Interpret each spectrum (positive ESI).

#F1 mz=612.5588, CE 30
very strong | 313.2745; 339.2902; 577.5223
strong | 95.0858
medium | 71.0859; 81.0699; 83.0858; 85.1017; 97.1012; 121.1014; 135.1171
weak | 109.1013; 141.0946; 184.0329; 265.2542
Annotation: [M+NH4]+ of DG 16:0_18:1, C37H70O5 (rule-based lipid annotation). Chain lengths come from the fragments; sn-positions and double-bond positions are open. Eluted at 421 s.
Annotated peaks: 577.5223 = C37H69O4+ (H2O + NH3 lost); 339.2902 = C21H39O3+; 313.2745 = C19H37O3+; 265.2542 = C18H33O+; 135.1171 = C10H15+; 121.1014 = C9H13+; 109.1013 = C8H13+; 97.1012 = C7H13+; 95.0858 = C7H11+; 85.1017 = C6H13+; 83.0858 = C6H11+; 81.0699 = C6H9+; 71.0859 = C5H11+

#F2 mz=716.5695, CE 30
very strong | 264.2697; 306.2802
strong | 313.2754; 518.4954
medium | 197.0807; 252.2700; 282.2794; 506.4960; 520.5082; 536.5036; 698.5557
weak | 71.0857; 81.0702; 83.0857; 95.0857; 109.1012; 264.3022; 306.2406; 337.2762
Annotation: Likely formula C40H77NO9 ([M+H]+, ion C40H78NO9+). (p = 0.97). Eluted at 246 s.
Annotated peaks: 518.4954 = C34H64NO2+; 506.4960 = C33H64NO2+; 313.2754 = C19H37O3+; 306.2802 = C20H36NO+; 282.2794 = C18H36NO+; 264.2697 = C18H34N+; 252.2700 = C17H34N+; 197.0807 = C10H13O4+

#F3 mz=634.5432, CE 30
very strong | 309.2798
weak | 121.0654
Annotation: Likely formula C39H68O5 ([M+NH4]+, ion C39H72NO5+). (p = 0.83). Eluted at 371 s.
Candidates for C39H68O5 [M+NH4]+, with the chance of each: CCCCCCCCC=CCCCCCCCC(=O)OCCOCCOCCOc1ccc(CCCCCCCCC)cc1 (in silico) (0.15); not listed (0.85)
Annotated peaks: 309.2798 = C20H37O2+

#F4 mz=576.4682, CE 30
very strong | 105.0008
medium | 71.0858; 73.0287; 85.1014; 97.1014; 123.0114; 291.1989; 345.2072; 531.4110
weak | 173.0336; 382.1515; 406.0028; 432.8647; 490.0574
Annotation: Likely formula C32H62O5S ([M+NH4]+, ion C32H66NO5S+). Likely class: Carboxylic acids and derivatives. (p = 0.92). Eluted at 276 s.
Annotated peaks: 531.4110 = C30H59O5S+ (C2H7N lost); 123.0114 = C3H7O3S+; 105.0008 = C3H5O2S+; 97.1014 = C7H13+; 85.1014 = C6H13+; 73.0287 = C3H5O2+; 71.0858 = C5H11+

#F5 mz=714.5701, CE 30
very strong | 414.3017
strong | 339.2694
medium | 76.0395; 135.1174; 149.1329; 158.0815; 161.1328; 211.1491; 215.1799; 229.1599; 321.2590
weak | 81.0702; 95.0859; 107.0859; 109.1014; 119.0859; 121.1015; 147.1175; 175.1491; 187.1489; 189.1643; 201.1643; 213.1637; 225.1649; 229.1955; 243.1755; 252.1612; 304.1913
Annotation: Ion formula C44H76NO6+; adduct and structure open. Likely class: Steroids and steroid derivatives. (p = 0.94). Eluted at 274 s.
Annotated peaks: 414.3017 = C26H40NO3+; 339.2694 = C24H35O+; 321.2590 = C24H33+; 229.1599 = C16H21O+; 215.1799 = C16H23+; 211.1491 = C16H19+; 201.1643 = C15H21+; 161.1328 = C12H17+; 158.0815 = C7H12NO3+; 149.1329 = C11H17+; 147.1175 = C11H15+; 135.1174 = C10H15+; 121.1015 = C9H13+; 109.1014 = C8H13+; 107.0859 = C8H11+; 76.0395 = C2H6NO2+

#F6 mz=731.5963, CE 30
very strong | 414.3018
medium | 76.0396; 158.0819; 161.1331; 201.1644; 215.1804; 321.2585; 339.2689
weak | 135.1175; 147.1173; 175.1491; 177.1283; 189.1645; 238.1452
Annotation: Likely formula C44H75NO6 ([M+NH4]+, ion C44H79N2O6+). Likely class: Steroids and steroid derivatives. (p = 0.96). Eluted at 266 s.
Candidates for C44H75NO6 [M+NH4]+, with the chance of each: CCCCCCCCC=CCCCCCCCC(=O)OC1CCC2(C)C(C1)CC(O)C1C2CCC2(C)C(C(C)CCC(=O)NCC(=O)O)CCC12 (in silico) (0.11); CCCCCCCCC=CCCCCCCCC(=O)OC1CCC2(C)C(CCC3C2CC(O)C2(C)C(C(C)CCC(=O)NCC(=O)O)CCC32)C1 (in silico) (0.04); CCCCCCC(O)CC=CCCCCCCCC(=O)OC1CC2C(CCC3CCCCC32C)C2CCC(C(C)CCC(=O)NCC(=O)O)C12C (in silico) (0.03); not listed (0.82)
Annotated peaks: 414.3018 = C26H40NO3+; 339.2689 = C24H35O+; 321.2585 = C24H33+; 215.1804 = C16H23+; 201.1644 = C15H21+; 175.1491 = C13H19+; 161.1331 = C12H17+; 158.0819 = C7H12NO3+; 76.0396 = C2H6NO2+

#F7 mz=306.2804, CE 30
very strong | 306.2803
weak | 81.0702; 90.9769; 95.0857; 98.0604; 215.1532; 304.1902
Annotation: Ion formula C20H36NO+; adduct and structure open. May be an in-source fragment. (p = 1.00). Eluted at 233 s.
Annotated peaks: 306.2803 = C20H36NO+ precursor; 98.0604 = C5H8NO+; 95.0857 = C7H11+; 81.0702 = C6H9+

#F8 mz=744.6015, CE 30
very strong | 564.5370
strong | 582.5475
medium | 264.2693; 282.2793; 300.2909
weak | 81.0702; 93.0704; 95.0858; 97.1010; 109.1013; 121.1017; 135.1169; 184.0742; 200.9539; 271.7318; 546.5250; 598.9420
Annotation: Ion formula C42H82NO9+; adduct and structure open. Likely class: Sphingolipids. (p = 1.00). Eluted at 326 s.
Annotated peaks: 582.5475 = C36H72NO4+; 564.5370 = C36H70NO3+; 300.2909 = C18H38NO2+; 282.2793 = C18H36NO+; 264.2693 = C18H34N+; 121.1017 = C9H13+; 95.0858 = C7H11+

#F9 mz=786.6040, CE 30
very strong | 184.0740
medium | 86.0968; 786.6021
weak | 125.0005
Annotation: Ion formula C44H85NO8P+; adduct and structure open. Likely class: Glycerophospholipids. (p = 1.00). Eluted at 341 s.
Annotated peaks: 786.6021 = C44H85NO8P+ precursor; 184.0740 = C5H15NO4P+; 125.0005 = C2H6O4P+; 86.0968 = C5H12N+

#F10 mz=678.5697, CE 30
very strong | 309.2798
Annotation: Likely formula C41H72O6 ([M+NH4]+, ion C41H76NO6+). (p = 0.82). Eluted at 359 s.
Annotated peaks: 309.2798 = C20H37O2+

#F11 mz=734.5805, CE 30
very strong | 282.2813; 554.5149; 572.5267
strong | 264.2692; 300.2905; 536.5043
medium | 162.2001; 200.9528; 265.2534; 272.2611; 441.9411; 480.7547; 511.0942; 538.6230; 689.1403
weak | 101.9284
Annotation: Likely formula C40H79NO10 ([M+H]+, ion C40H80NO10+). Likely class: Sphingolipids. (p = 0.96). Eluted at 279 s.
Annotated peaks: 572.5267 = C34H70NO5+; 554.5149 = C34H68NO4+; 536.5043 = C34H66NO3+; 300.2905 = C18H38NO2+; 265.2534 = C18H33O+; 264.2692 = C18H34N+

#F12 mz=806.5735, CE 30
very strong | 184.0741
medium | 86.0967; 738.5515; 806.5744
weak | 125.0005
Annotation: Likely formula C46H80NO8P ([M+H]+, ion C46H81NO8P+). Likely class: Glycerophospholipids. (p = 0.92). Eluted at 294 s.
Annotated peaks: 806.5744 = C46H81NO8P+ precursor; 184.0741 = C5H15NO4P+; 125.0005 = C2H6O4P+; 86.0967 = C5H12N+

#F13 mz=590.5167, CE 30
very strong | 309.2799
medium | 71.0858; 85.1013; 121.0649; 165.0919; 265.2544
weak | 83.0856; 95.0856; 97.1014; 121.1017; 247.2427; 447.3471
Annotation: Likely formula C37H64O4 ([M+NH4]+, ion C37H68NO4+). Likely class: Benzene and substituted derivatives. (p = 0.97). Eluted at 388 s.
Annotated peaks: 309.2799 = C20H37O2+; 265.2544 = C18H33O+; 165.0919 = C10H13O2+; 121.1017 = C9H13+; 121.0649 = C8H9O+; 95.0856 = C7H11+; 85.1013 = C6H13+; 71.0858 = C5H11+

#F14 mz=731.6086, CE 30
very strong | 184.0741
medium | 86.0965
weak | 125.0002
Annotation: SM 36:1;O2, C41H83N2O6P, [M+H]+; sphingomyelin by its class-specific fragments. Only the total of carbons and double bonds is known. Eluted at 329 s.
Annotated peaks: 184.0741 = C5H15NO4P+; 86.0965 = C5H12N+

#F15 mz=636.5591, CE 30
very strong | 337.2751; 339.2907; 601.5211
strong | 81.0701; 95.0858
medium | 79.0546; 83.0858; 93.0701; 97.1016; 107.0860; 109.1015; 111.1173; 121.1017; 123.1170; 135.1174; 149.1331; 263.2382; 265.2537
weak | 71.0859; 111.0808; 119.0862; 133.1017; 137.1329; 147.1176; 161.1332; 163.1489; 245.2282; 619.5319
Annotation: diacylglycerol; DG 18:1_18:2; C39H70O5; [M+NH4]+. Double-bond positions are not determined. Eluted at 394 s.
Annotated peaks: 601.5211 = C39H69O4+ (H2O + NH3 lost); 339.2907 = C21H39O3+; 337.2751 = C21H37O3+; 265.2537 = C18H33O+; 263.2382 = C18H31O+; 163.1489 = C12H19+; 149.1331 = C11H17+; 135.1174 = C10H15+; 133.1017 = C10H13+; 123.1170 = C9H15+; 121.1017 = C9H13+; 111.1173 = C8H15+; 109.1015 = C8H13+; 107.0860 = C8H11+; 97.1016 = C7H13+; 95.0858 = C7H11+; 93.0701 = C7H9+; 83.0858 = C6H11+; 81.0701 = C6H9+; 79.0546 = C6H7+

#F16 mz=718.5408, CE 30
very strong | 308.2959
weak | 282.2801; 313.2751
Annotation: Ion formula C39H77NO8P+; adduct and structure open. Likely class: Glycerophospholipids. (p = 0.99). Eluted at 272 s.
Candidates for C39H76NO8P [M+H]+, with the chance of each: CCCCCCC=CCCCCCCCCCC(=O)NCCOP(=O)(O)OCC(O)COC(=O)CCCCCCCCCCCCCCC (0.10); CCCCCCCCC=CCCCCCCCC(=O)NCCOP(=O)(O)OCC(COCCCCCCCCCCC(C)C)OC(=O)CC (0.04); CCCCCCC=CCCCCCCCCCC(=O)NCCOP(=O)(O)OCC(COCCCCCCCCCCCCCC)OC(C)=O (0.04); not listed (0.82)
Annotated peaks: 308.2959 = C20H38NO+

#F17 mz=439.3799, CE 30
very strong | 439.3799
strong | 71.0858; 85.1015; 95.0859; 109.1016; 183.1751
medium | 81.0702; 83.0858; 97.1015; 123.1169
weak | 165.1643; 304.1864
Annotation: Ion formula C27H51O4+; adduct and structure open. Likely class: Glycerolipids. (p = 0.99). Eluted at 261 s.
Annotated peaks: 439.3799 = C27H51O4+ precursor; 183.1751 = C12H23O+; 165.1643 = C12H21+; 123.1169 = C9H15+; 109.1016 = C8H13+; 97.1015 = C7H13+; 95.0859 = C7H11+; 85.1015 = C6H13+; 83.0858 = C6H11+; 81.0702 = C6H9+; 71.0858 = C5H11+

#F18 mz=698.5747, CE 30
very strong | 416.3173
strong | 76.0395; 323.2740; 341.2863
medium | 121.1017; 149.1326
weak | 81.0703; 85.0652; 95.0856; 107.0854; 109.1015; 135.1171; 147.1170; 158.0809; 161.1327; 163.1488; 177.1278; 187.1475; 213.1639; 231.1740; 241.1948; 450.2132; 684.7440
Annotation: Likely formula C44H75NO5 ([M+H]+, ion C44H76NO5+). Likely class: Steroids and steroid derivatives. (p = 0.98). Eluted at 328 s.
Candidates for C44H75NO5 [M+H]+, with the chance of each: CCCCCCCCC=CCCCCCCCC(=O)OC1CCC2(C)C(CCC3C2CCC2(C)C(C(C)CCC(=O)NCC(=O)O)CCC32)C1 (0.50); not listed (0.50)
Annotated peaks: 416.3173 = C26H42NO3+; 323.2740 = C24H35+; 213.1639 = C16H21+; 149.1326 = C11H17+; 135.1171 = C10H15+; 121.1017 = C9H13+; 95.0856 = C7H11+; 76.0395 = C2H6NO2+

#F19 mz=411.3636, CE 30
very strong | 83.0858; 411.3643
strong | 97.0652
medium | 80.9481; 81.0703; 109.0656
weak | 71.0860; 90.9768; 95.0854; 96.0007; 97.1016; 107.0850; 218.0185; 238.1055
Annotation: Ion formula C29H47O+; adduct and structure open. Likely class: Steroids and steroid derivatives. (p = 1.00). Eluted at 299 s.
Annotated peaks: 411.3643 = C29H47O+ precursor; 109.0656 = C7H9O+; 97.1016 = C7H13+; 97.0652 = C6H9O+; 83.0858 = C6H11+; 81.0703 = C6H9+

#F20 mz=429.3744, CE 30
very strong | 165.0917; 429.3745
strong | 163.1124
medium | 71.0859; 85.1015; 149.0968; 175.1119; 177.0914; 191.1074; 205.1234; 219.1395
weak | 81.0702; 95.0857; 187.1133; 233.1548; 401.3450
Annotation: Ion formula C29H49O2+; adduct and structure open. Likely class: Prenol lipids. (p = 0.99). Eluted at 263 s.
Annotated peaks: 429.3745 = C29H49O2+ precursor; 233.1548 = C15H21O2+; 219.1395 = C14H19O2+; 205.1234 = C13H17O2+; 191.1074 = C12H15O2+; 177.0914 = C11H13O2+; 175.1119 = C12H15O+; 165.0917 = C10H13O2+; 163.1124 = C11H15O+; 149.0968 = C10H13O+; 95.0857 = C7H11+; 85.1015 = C6H13+; 71.0859 = C5H11+

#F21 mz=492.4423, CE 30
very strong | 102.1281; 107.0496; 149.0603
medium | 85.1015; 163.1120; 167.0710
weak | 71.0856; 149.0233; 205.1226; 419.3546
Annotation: Ion formula C31H58NO3+; adduct and structure open. Likely class: Fatty Acyls. (p = 0.94). Eluted at 334 s.
Annotated peaks: 419.3546 = C27H47O3+ (C4H11N lost); 167.0710 = C9H11O3+; 163.1120 = C11H15O+; 149.0603 = C9H9O2+; 107.0496 = C7H7O+; 85.1015 = C6H13+

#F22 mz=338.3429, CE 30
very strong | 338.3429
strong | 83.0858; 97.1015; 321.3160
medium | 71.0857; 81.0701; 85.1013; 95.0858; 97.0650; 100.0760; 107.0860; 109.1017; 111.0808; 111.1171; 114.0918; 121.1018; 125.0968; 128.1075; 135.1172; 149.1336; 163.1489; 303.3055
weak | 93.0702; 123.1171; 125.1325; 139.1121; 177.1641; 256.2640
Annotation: Ion formula C22H44NO+; adduct and structure open. Likely class: Fatty Acyls. May be an in-source fragment. (p = 1.00). Eluted at 226 s.
Annotated peaks: 338.3429 = C22H44NO+ precursor; 321.3160 = C22H41O+ (NH3 lost); 303.3055 = C22H39+ (H2O + NH3 lost); 256.2640 = C16H34NO+ (C6H10 lost); 177.1641 = C13H21+; 163.1489 = C12H19+; 149.1336 = C11H17+; 139.1121 = C9H15O+; 135.1172 = C10H15+; 128.1075 = C7H14NO+; 125.1325 = C9H17+; 125.0968 = C8H13O+; 123.1171 = C9H15+; 121.1018 = C9H13+; 114.0918 = C6H12NO+; 111.1171 = C8H15+; 111.0808 = C7H11O+; 109.1017 = C8H13+; 107.0860 = C8H11+; 100.0760 = C5H10NO+; 97.1015 = C7H13+; 97.0650 = C6H9O+; 95.0858 = C7H11+; 93.0702 = C7H9+; 85.1013 = C6H13+; 83.0858 = C6H11+; 81.0701 = C6H9+; 71.0857 = C5H11+

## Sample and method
Organism or sample type: Homo sapiens
MS platform: Thermo Q Exactive Plus Orbitrap
Material: jejunum lumen supernatant
Time: time point 15
Method: CSH, positive mode
Sample: factor: Time point 15
Data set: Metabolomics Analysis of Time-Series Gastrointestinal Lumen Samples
